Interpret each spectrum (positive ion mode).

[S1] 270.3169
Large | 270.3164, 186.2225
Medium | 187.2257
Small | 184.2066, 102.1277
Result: Composition C18H40N+; not identified further. Retention 382 s.
Fragment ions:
270.3164: C18H40N+ precursor
186.2225: C12H28N+
184.2066: C12H26N+
102.1277: C6H16N+

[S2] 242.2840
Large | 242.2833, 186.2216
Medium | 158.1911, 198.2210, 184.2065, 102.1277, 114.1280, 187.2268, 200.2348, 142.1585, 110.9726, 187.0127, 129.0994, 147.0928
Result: Composition C16H36N+; not identified further. Class: Organonitrogen compounds. Retention 353 s.
Fragment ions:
242.2833: C16H36N+ precursor
198.2210: C13H28N+
186.2216: C12H28N+
184.2065: C12H26N+
158.1911: C10H24N+
142.1585: C9H20N+
114.1280: C7H16N+
102.1277: C6H16N+

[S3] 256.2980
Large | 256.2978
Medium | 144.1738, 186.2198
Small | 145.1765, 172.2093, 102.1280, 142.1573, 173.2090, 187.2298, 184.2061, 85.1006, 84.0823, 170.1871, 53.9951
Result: Composition C17H38N+; not identified further. Class: Organonitrogen compounds. Retention 842 s.
Fragment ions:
256.2978: C17H38N+ precursor
186.2198: C12H28N+
184.2061: C12H26N+
144.1738: C9H22N+
142.1573: C9H20N+
102.1280: C6H16N+
85.1006: C6H13+

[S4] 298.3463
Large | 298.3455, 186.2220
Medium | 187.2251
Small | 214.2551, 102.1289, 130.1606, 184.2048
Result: Composition C20H44N+; not identified further. Retention 794 s.
Fragment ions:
298.3455: C20H44N+ precursor
214.2551: C14H32N+
186.2220: C12H28N+
184.2048: C12H26N+
130.1606: C8H20N+
102.1289: C6H16N+

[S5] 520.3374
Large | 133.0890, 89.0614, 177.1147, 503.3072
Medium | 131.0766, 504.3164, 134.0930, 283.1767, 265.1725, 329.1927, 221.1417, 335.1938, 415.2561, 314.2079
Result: Composition C22H50NO12+; not identified further. Class: Organooxygen compounds. Retention 192 s.
Fragment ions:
503.3072: C22H47O12+
415.2561: C18H39O10+
283.1767: C12H27O7+
89.0614: C4H9O2+

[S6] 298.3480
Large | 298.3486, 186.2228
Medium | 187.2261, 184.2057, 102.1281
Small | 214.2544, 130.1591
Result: Composition C20H44N+; not identified further. Class: Organonitrogen compounds. Retention 732 s.
Fragment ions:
298.3486: C20H44N+ precursor
186.2228: C12H28N+
184.2057: C12H26N+
102.1281: C6H16N+

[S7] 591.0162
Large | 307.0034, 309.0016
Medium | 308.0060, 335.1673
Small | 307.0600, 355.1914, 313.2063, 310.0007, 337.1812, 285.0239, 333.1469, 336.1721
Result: Composition C20H18Cl2N8NaO4S2+; not identified further. Class: Benzene and substituted derivatives. Retention 199 s.

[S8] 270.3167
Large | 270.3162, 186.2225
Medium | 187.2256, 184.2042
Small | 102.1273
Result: Composition C18H40N+; not identified further. Class: Organonitrogen compounds. Retention 445 s.
Fragment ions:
270.3162: C18H40N+ precursor
186.2225: C12H28N+
184.2042: C12H26N+
102.1273: C6H16N+

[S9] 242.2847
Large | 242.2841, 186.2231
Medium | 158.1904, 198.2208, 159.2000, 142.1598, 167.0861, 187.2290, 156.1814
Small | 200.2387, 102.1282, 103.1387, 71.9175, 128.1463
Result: Composition C16H36N+; not identified further. Class: Organonitrogen compounds. Retention 510 s.
Fragment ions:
242.2841: C16H36N+ precursor
198.2208: C13H28N+
186.2231: C12H28N+
158.1904: C10H24N+
142.1598: C9H20N+
102.1282: C6H16N+

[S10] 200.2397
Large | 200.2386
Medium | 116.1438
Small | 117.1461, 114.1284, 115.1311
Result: Composition C13H30N+; not identified further. Class: Organonitrogen compounds. Retention 499 s.
Fragment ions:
116.1438: C7H18N+
114.1284: C7H16N+

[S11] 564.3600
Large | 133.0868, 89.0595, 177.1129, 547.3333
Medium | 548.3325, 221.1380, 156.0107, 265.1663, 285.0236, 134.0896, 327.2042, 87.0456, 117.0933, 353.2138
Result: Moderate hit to dodecaethylene glycol, OCCOCCOCCOCCOCCOCCOCCOCCOCCOCCOCCOCCO; C24H50O13 as [M+NH4]+. The formula is firmer than the structure. Compound class: Organic oxygen compounds > Organooxygen compounds. Retention 198 s.
Fragment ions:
548.3325: C23H50NO13+
547.3333: C24H51O13+
265.1663: C12H25O6+
221.1380: C10H21O5+
177.1129: C8H17O4+
133.0868: C6H13O3+
89.0595: C4H9O2+
87.0456: C4H7O2+

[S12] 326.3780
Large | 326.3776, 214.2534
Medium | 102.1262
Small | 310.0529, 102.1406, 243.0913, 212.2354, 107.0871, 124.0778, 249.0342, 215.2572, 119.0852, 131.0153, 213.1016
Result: Composition C22H48N+; not identified further. Class: Organonitrogen compounds. Retention 400 s.
Fragment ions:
326.3776: C22H48N+ precursor
214.2534: C14H32N+
212.2354: C14H30N+
102.1262: C6H16N+

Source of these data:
Instrument: maXis
Study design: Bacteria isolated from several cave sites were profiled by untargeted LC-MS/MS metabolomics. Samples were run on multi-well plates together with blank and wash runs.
Run type: blank
Data set: Cave Bacteria Metabolic Profiling
Tags: Cave Bacteria
MassIVE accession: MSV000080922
